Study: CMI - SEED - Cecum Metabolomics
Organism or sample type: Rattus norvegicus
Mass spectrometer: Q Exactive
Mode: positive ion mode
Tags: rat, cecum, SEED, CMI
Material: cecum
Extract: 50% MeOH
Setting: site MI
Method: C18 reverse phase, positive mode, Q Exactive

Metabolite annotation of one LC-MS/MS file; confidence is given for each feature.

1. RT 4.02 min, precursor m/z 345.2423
(85.0648 47.5%) [C5H9O+]|(105.0701 26.7%) [C8H9+]|(145.1013 15.1%) [C11H13+]|(159.1168 39.6%) [C12H15+]|(161.1318 26.6%) [C12H17+]|(173.1329 31.2%) [C13H17+]|(253.1945 68.8%) [C19H25+ (C3H8O3 lost)]|(271.2044 24.7%) [C19H27O+ (C3H6O2 lost)]|(327.2313 100.0%) [C22H31O2+ (H2O lost)]|(345.2437 55.8%) [C22H33O3+ precursor]
-> Composition C22H33O3+; not identified further. (p = 1.00)

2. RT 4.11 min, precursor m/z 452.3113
(110.0712 69.7%) [C5H8N3+]|(112.0870 6.1%) [C5H10N3+]|(145.1296 3.3%)|(156.0770 23.6%) [C6H10N3O2+]|(164.8987 3.1%)|(233.1275 3.0%) [C13H17N2O2+]|(406.3055 18.6%) [C23H40N3O3+ (CH2O2 lost)]|(452.3116 100.0%) [C24H42N3O5+ precursor]
-> Likely formula C24H41N3O5 ([M+H]+, ion C24H42N3O5+). Likely class: Carboxylic acids and derivatives. (p = 0.93).
Candidates for C24H41N3O5 [M+H]+, with the chance of each: O=C(O)CCCCCCCCCCCCCCCCC(=O)NC(Cc1cnc[nH]1)C(=O)O (in silico) 12%; O=C(CCCCCCCC1OC1CCCCCCCCO)NC(Cc1cnc[nH]1)C(=O)O (in silico) 4%; none of these 84%

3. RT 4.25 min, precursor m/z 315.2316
(81.0701 12.6%) [C6H9+]|(95.0854 17.2%) [C7H11+]|(107.0853 16.1%) [C8H11+]|(109.1011 17.2%) [C8H13+]|(135.1168 12.9%) [C10H15+]|(147.1168 13.5%) [C11H15+]|(161.1324 20.4%) [C12H17+]|(255.2104 34.9%) [C19H27+ (C2H4O2 lost)]|(297.2206 12.8%) [C21H29O+ (H2O lost)]|(315.2316 100.0%) [C21H31O2+ precursor]
-> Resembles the [M+H-H2O]+ spectrum of Androsterone (CC12CCC3C(CCC4CC(O)CCC43C)C1CCC2=O, m/z 273.2213); the precursor differs by +C2H2O. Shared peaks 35, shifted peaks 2. Ion formula C21H31O2+. Most simply an acetyl group added, position undetermined. Treat the relationship as a lead only.

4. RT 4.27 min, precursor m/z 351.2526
(95.0855 32.6%) [C7H11+]|(107.0856 32.6%) [C8H11+]|(109.1012 37.8%) [C8H13+]|(121.1010 36.8%) [C9H13+]|(135.1169 52.9%) [C10H15+]|(273.2212 35.6%) [C19H29O+ (C2H6O3 lost)]|(289.2161 74.2%) [C19H29O2+ (C2H6O2 lost)]|(315.2317 100.0%) [C21H31O2+ (2 H2O lost)]|(333.2412 53.0%) [C21H33O3+ (H2O lost)]|(351.2562 36.7%) [C21H35O4+ precursor]
-> Composition C21H35O4+; not identified further. (p = 0.99).
Candidates, with the chance of each: CC12CCC(O)CC1CCC1C2CCC2(C)C1CCC2(O)CC(=O)O as [M+H]+ 18%; Beta-Cortol, CC12CCC(O)CC1CCC1C2C(O)CC2(C)C1CCC2(O)C(O)CO as [M+H-H2O]+ 5%; none of these 77%

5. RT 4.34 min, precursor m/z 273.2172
(59.0608 16.3%) [C2H7N2+]|(88.0393 28.1%) [C3H6NO2+]|(95.0853 24.5%) [C7H11+]|(105.0657 47.3%) [C3H9N2O2+]|(210.1860 11.8%) [C13H24NO+ (CH5NO2 lost)]|(227.2120 16.6%) [C13H27N2O+ (CH2O2 lost)]|(255.2080 4.3%)|(256.1906 100.0%) [C14H26NO3+ (NH3 lost)]|(257.1940 9.5%)|(273.2178 26.4%) [C14H29N2O3+ precursor]
-> Likely formula C14H28N2O3 ([M+H]+, ion C14H29N2O3+). (p = 0.99)

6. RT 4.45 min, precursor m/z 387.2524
(63.8971 13.6%)|(81.0701 24.5%) [C6H9+]|(207.8351 22.4%)|(224.8482 20.0%)|(287.1997 100.0%) [C19H27O2+]|(369.2426 88.5%) [C24H33O3+ (H2O lost)]|(387.2545 83.1%) [C24H35O4+ precursor]
-> Best ion formula, uncertain: C24H35O4+. (p = 0.90)

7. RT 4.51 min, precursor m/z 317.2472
(81.0699 35.7%) [C6H9+]|(95.0856 57.4%) [C7H11+]|(107.0854 54.5%) [C8H11+]|(109.1012 43.3%) [C8H13+]|(121.1011 52.4%) [C9H13+]|(135.1167 54.1%) [C10H15+]|(147.1166 37.2%) [C11H15+]|(149.1323 74.1%) [C11H17+]|(177.1642 44.8%) [C13H21+]|(317.2475 100.0%) [C21H33O2+ precursor]
-> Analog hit: Lithocholic acid | CC(CCC(=O)O)C1CCC2C3CCC4CC(O)CCC4(C)C3CCC12C | [M+H-H2O]+ | delta -42.0470 | -C3H6. 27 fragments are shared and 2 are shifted. That gives C21H33O2+. The scaffold is a hypothesis.

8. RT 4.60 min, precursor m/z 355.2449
(81.0700 4.7%) [C6H9+]|(133.1009 5.1%) [C10H13+]|(145.1014 5.6%) [C11H13+]|(147.1165 6.3%) [C11H15+]|(159.1168 10.2%) [C12H15+]|(161.1325 7.3%) [C12H17+]|(173.1330 4.3%) [C13H17+]|(199.1483 4.7%) [C15H19+]|(337.2528 5.2%)|(355.2437 100.0%) [C18H36NaO5+ precursor]
-> Best formula C18H36O5 as [M+Na]+; not identified further.

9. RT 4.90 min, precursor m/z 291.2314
(81.0701 71.7%) [C6H9+]|(93.0703 35.8%) [C7H9+]|(95.0855 100.0%) [C7H11+]|(107.0854 77.1%) [C8H11+]|(109.1011 66.8%) [C8H13+]|(121.1012 87.0%) [C9H13+]|(123.1168 47.2%) [C9H15+]|(135.1167 66.4%) [C10H15+]|(231.2105 81.5%) [C17H27+ (C2H4O2 lost)]|(291.2320 79.4%) [C19H31O2+ precursor]
-> Composition C19H31O2+; not identified further. (p = 0.99).
Candidates, with the chance of each: CC12CCC3C(CCC4CCCCC43C)C1CC(=O)OC2 as [M+H]+ 24%; CC1(O)CCC2C(CCC3CCCCC32C)C1CCC(=O)O as [M+H-H2O]+ 3%; none of these 73%

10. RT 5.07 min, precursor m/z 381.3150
(95.0855 17.5%) [C7H11+]|(105.0697 7.9%) [C8H9+]|(107.0855 16.3%) [C8H11+]|(109.1013 19.7%) [C8H13+]|(121.1014 12.9%) [C9H13+]|(145.1012 24.6%) [C11H13+]|(147.1169 12.6%) [C11H15+]|(159.1172 19.7%) [C12H15+]|(161.1322 17.3%) [C12H17+]|(381.3150 100.0%) [C27H41O+ precursor]
-> Composition C27H41O+; not identified further. Likely class: Steroids and steroid derivatives. (p = 1.00)

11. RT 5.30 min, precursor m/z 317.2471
(81.0700 30.5%) [C6H9+]|(93.0699 34.5%) [C7H9+]|(95.0855 39.6%) [C7H11+]|(107.0854 38.5%) [C8H11+]|(109.1012 20.7%) [C8H13+]|(121.1011 32.8%) [C9H13+]|(149.1324 100.0%) [C11H17+]|(177.1634 20.9%) [C13H21+]|(257.2259 26.4%)|(317.2470 75.8%) [C21H33O2+ precursor]
-> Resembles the [M+H-H2O]+ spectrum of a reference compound (CC(=CCCC(C)C1CCC(C)C12CC=C(C)C(O)C2)CO, m/z 289.2526); the precursor differs by +CO. 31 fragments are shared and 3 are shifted. That gives C21H33O2+. The link is tentative.

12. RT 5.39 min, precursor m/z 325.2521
(85.0586 4.2%)|(95.0856 11.7%) [C7H11+]|(107.0855 5.6%) [C8H11+]|(107.9309 4.2%)|(109.1011 6.9%) [C8H13+]|(147.1167 8.9%) [C11H15+]|(161.1333 6.7%) [C12H17+]|(215.1798 55.2%) [C16H23+]|(307.2419 6.8%) [C23H31+ (H2O lost)]|(325.2522 100.0%) [C23H33O+ precursor]
-> Composition C23H33O+; not identified further. (p = 0.97)

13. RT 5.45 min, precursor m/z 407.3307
(95.0856 52.8%) [C7H11+]|(107.0855 41.5%) [C8H11+]|(109.1011 28.1%) [C8H13+]|(121.1012 42.1%) [C9H13+]|(133.1012 28.3%) [C10H13+]|(147.1167 44.8%) [C11H15+]|(161.1325 26.4%) [C12H17+]|(173.1323 27.1%) [C13H17+]|(389.3200 29.1%) [C29H41+ (H2O lost)]|(407.3315 100.0%) [C29H43O+ precursor]
-> Composition C29H43O+; not identified further. (p = 0.94)

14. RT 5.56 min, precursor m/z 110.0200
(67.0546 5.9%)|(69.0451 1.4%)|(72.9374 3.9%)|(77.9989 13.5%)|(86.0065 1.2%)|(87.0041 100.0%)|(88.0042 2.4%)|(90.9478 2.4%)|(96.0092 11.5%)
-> No confident match or formula.

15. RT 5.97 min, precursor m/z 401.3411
(81.0698 20.9%) [C6H9+]|(95.0859 28.4%) [C7H11+]|(99.0806 15.6%) [C6H11O+]|(107.0858 43.0%) [C8H11+]|(119.0861 14.3%) [C9H11+]|(133.1014 16.0%) [C10H13+]|(145.1014 29.1%) [C11H13+]|(159.1172 15.7%) [C12H15+]|(383.3318 100.0%) [C27H43O+ (H2O lost)]|(401.3417 59.7%) [C27H45O2+ precursor]
-> Composition C27H45O2+; not identified further. Likely class: Steroids and steroid derivatives. (p = 1.00)

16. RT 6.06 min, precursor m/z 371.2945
(81.0702 33.2%) [C6H9+]|(95.0855 35.6%) [C7H11+]|(107.0855 23.4%) [C8H11+]|(109.1015 23.5%) [C8H13+]|(121.1011 25.4%) [C9H13+]|(133.1007 32.4%) [C10H13+]|(135.1169 36.0%) [C10H15+]|(149.1325 28.8%) [C11H17+]|(161.1327 60.0%) [C12H17+]|(371.2938 100.0%) [C25H39O2+ precursor]
-> Composition C25H39O2+; not identified further. Likely class: Steroids and steroid derivatives. (p = 1.00)

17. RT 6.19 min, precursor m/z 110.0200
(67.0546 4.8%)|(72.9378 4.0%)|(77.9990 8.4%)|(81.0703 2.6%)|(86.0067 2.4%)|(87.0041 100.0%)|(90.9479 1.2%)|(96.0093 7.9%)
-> Unknown.

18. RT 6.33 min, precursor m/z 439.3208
(95.0855 72.4%) [C7H11+]|(107.0856 65.5%) [C8H11+]|(109.1011 60.9%) [C8H13+]|(121.1010 82.5%) [C9H13+]|(149.1325 61.1%) [C11H17+]|(161.1324 59.3%) [C12H17+]|(177.1640 60.2%) [C13H21+]|(189.1637 80.0%) [C14H21+]|(203.1791 79.8%) [C15H23+]|(439.3199 100.0%) [C29H43O3+ precursor]
-> Level 3: related to the [M+H]+ ion of 3-Hydroxy-11-ursen-28,13-olide, CC1CCC23CCC4(C)C5(C)CCC6C(C)(C)C(O)CCC6(C)C5C=CC4(OC2=O)C3C1C, with -CH4 (-16.0313 Da). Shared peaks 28, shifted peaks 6. That gives C29H42O3 ([M+H]+). The link is tentative.

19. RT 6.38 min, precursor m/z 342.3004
(60.0449 100.0%) [C2H6NO+]|(95.0853 20.5%) [C7H11+]|(109.1012 22.5%) [C8H13+]|(121.1014 24.1%) [C9H13+]|(161.1326 20.6%) [C12H17+]|(264.2682 69.8%) [C18H34N+ (C2H6O3 lost)]|(265.2523 22.9%) [C18H33O+ (C2H7NO2 lost)]|(282.2800 69.2%) [C18H36NO+ (C2H4O2 lost)]|(324.2905 23.3%) [C20H38NO2+ (H2O lost)]|(342.3005 69.9%) [C20H40NO3+ precursor]
-> Composition C20H40NO3+; not identified further. (p = 1.00)

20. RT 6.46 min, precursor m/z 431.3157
(109.1010 10.4%) [C8H13+]|(121.1009 13.4%) [C9H13+]|(147.1166 5.6%) [C11H15+]|(157.1012 25.2%) [C12H13+]|(159.1168 6.3%) [C12H15+]|(171.1163 5.5%) [C13H15+]|(253.1948 50.2%) [C19H25+]|(271.2053 100.0%) [C19H27O+]|(413.3069 23.6%)|(431.3176 6.0%) [C27H43O4+ precursor]
-> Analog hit: diosgenin | CC1CCC2(OC1)OC1CC3C4CC=C5CC(O)CCC5(C)C4CCC3(C)C1C2C | [M+H]+ | delta +15.9949 | +O. (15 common, 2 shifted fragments) Likely C27H42O4, observed as [M+H]+. The link is tentative.
